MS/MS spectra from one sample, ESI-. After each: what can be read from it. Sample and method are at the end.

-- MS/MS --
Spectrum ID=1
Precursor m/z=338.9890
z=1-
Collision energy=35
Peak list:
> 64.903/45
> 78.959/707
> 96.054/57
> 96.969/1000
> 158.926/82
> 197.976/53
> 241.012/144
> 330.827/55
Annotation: Ion C6H13O12P2-, likely [M-H]- of C6H14O12P2; structure open. Observed at 12.9 min.
Candidates for C6H14O12P2 [M-H]-, with the chance of each: Fosfructose, O=P(O)(O)OCC1OC(O)(COP(=O)(O)O)C(O)C1O: 0.30; 1,6-di-O-phosphono-fructose, O=C(COP(=O)(O)O)C(O)C(O)C(O)COP(=O)(O)O: 0.14; Fructose 2,6-bisphosphate, O=P(O)(O)OCC1OC(CO)(OP(=O)(O)O)C(O)C1O: 0.13; not listed: 0.43
Fragment ions: 78.959 O3P-; 96.969 H2O4P-; 241.012 C6H10O8P- (loss of H3PO4)

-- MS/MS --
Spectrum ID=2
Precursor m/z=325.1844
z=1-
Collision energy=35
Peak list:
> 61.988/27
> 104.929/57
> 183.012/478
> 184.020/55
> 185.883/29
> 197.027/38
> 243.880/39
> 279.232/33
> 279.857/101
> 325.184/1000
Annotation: Ion C18H29O3S-, likely [M-H]- of C18H30O3S; structure open. Likely class: Benzene and substituted derivatives. Observed at 12.2 min.
Candidates for C18H30O3S [M-H]-, with the chance of each: 4-dodecan-2-ylbenzenesulfonic acid, CCCCCCCCCCC(C)c1ccc(S(=O)(=O)O)cc1: 0.22; 4-dodecan-3-ylbenzenesulfonic acid, CCCCCCCCCC(CC)c1ccc(S(=O)(=O)O)cc1: 0.10; Dodecylbenzenesulfonic acid, CCCCCCCCCCCCc1ccc(S(=O)(=O)O)cc1: 0.03; not listed: 0.65
Fragment ions: 183.012 C8H7O3S-; 184.020 C8H8O3S-•; 197.027 C9H9O3S-; 325.184 C18H29O3S- precursor

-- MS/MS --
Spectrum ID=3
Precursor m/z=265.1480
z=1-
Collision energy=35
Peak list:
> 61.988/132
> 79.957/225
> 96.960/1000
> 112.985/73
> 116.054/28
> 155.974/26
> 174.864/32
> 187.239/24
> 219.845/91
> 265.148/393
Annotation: The ion is C12H25O4S-. Observed at 12.1 min.
Fragment ions: 96.960 HO4S-; 265.148 C12H25O4S- precursor

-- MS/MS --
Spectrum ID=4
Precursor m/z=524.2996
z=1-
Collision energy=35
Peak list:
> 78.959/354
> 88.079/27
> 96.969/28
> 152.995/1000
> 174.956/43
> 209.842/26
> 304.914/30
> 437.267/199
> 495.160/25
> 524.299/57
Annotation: The ion is C24H47NO9P-. Likely class: Glycerophospholipids. Observed at 12.3 min.
Fragment ions: 78.959 O3P-; 152.995 C3H6O5P-; 437.267 C21H42O7P- (loss of C3H5NO2); 524.299 C24H47NO9P- precursor

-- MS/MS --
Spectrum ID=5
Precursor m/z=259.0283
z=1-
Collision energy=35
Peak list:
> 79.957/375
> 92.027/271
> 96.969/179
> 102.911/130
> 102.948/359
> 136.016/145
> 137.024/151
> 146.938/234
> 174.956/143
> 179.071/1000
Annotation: The ion is C10H11O6S-. Observed at 12.1 min.
Fragment ions: 92.027 C6H4O-•; 136.016 C7H4O3-•; 137.024 C7H5O3-; 179.071 C10H11O3- (loss of SO3)

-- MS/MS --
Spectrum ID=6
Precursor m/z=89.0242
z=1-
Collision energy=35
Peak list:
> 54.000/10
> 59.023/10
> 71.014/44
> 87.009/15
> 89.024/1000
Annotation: Ion C3H5O3-, likely [M-H]- of C3H6O3; structure open. Observed at 12.9 min.
Candidates for C3H6O3 [M-H]-, with the chance of each: Lactic acid, CC(O)C(=O)O: 0.30; Dihydroxyacetone, O=C(CO)CO: 0.21; not listed: 0.49
Fragment ions: 71.014 C3H3O2- (loss of H2O); 89.024 C3H5O3- precursor

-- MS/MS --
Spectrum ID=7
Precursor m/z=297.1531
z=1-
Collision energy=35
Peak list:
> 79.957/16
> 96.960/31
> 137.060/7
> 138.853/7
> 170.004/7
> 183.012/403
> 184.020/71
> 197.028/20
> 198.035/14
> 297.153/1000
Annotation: Ion C16H25O3S-, likely [M-H]- of C16H26O3S; structure open. Observed at 12.1 min.
Candidates for C16H26O3S [M-H]-, with the chance of each: 4-decan-3-ylbenzenesulfonic acid, CCCCCCCC(CC)c1ccc(S(=O)(=O)O)cc1: 0.19; 4-decan-2-ylbenzenesulfonic acid, CCCCCCCCC(C)c1ccc(S(=O)(=O)O)cc1: 0.07; 4-decylbenzenesulfonic acid, CCCCCCCCCCc1ccc(S(=O)(=O)O)cc1: 0.05; 4-decan-5-ylbenzenesulfonic acid, CCCCCC(CCCC)c1ccc(S(=O)(=O)O)cc1: 0.04; C10-LAS, CCCCCCC(CCC)c1ccc(S(=O)(=O)O)cc1: 0.04; not listed: 0.61
Fragment ions: 183.012 C8H7O3S-; 184.020 C8H8O3S-•; 197.028 C9H9O3S-; 297.153 C16H25O3S- precursor

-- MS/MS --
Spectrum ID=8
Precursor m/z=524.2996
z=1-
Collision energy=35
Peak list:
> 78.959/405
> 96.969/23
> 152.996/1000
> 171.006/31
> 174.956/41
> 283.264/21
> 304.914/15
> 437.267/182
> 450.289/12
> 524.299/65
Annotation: LPS 18:0, C24H48NO9P, [M-H]- (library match). Observed at 12.2 min.
Fragment ions: 78.959 O3P-; 152.996 C3H6O5P-; 171.006 C3H8O6P-; 283.264 C18H35O2-; 437.267 C21H42O7P- (loss of C3H5NO2); 524.299 C24H47NO9P- precursor

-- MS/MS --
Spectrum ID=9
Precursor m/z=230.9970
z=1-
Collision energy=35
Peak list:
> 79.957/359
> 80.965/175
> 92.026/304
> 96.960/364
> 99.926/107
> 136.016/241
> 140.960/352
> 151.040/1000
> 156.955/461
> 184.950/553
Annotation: Ion C8H7O6S-, likely [M-H]- of C8H8O6S; structure open. Observed at 12.1 min.
Candidates for C8H8O6S [M-H]-, with the chance of each: methyl-4-hydroxybenzoate O-sulfate, COC(=O)c1ccc(OS(=O)(=O)O)cc1: 0.27; Vanillin-4-sulfate, COc1cc(C=O)ccc1OS(=O)(=O)O: 0.04; COC(=O)c1cccc(OS(=O)(=O)O)c1 (in silico): 0.04; not listed: 0.65
Fragment ions: 80.965 HO3S-; 92.026 C6H4O-•; 96.960 HO4S-; 136.016 C7H4O3-•; 151.040 C8H7O3- (loss of SO3)

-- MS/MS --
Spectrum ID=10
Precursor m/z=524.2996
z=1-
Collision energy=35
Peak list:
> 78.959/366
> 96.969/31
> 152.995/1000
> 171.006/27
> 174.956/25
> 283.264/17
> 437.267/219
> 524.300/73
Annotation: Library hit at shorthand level: LPS 18:0 | C24H48NO9P | [M-H]-. Observed at 12.1 min.
Fragment ions: 78.959 O3P-; 152.995 C3H6O5P-; 171.006 C3H8O6P-; 283.264 C18H35O2-; 437.267 C21H42O7P- (loss of C3H5NO2); 524.300 C24H47NO9P- precursor

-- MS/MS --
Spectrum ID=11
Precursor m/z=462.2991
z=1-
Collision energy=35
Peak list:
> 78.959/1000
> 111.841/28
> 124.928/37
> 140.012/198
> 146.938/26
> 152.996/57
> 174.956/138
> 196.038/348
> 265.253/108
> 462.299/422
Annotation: Ion C23H45NO6P-, likely [M-H]- of C23H46NO6P; structure open. Likely class: Glycerophospholipids. Observed at 12.1 min.
Fragment ions: 78.959 O3P-; 140.012 C2H7NO4P-; 152.996 C3H6O5P-; 196.038 C5H11NO5P-; 265.253 C18H33O-; 462.299 C23H45NO6P- precursor

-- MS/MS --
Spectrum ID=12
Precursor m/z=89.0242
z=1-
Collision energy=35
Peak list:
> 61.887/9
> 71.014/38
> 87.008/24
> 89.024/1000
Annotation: Ion C3H5O3-, likely [M-H]- of C3H6O3; structure open. Observed at 12.8 min.
Candidates for C3H6O3 [M-H]-, with the chance of each: Lactic acid, CC(O)C(=O)O: 0.32; Dihydroxyacetone, O=C(CO)CO: 0.12; not listed: 0.56
Fragment ions: 71.014 C3H3O2- (loss of H2O); 89.024 C3H5O3- precursor

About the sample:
Species: Homo sapiens
Acquired on: Thermo Fusion Tribrid Orbitrap
This injection: material: colon biopsy; clinical group: non-IBD control; treatment: none (non-IBD control); sample source: Biopsy; factor: Control; chromatography: Reversed phase; ACQUITY UPLC CSH C18 (100 x 1 mm, 1.7 um)
Title: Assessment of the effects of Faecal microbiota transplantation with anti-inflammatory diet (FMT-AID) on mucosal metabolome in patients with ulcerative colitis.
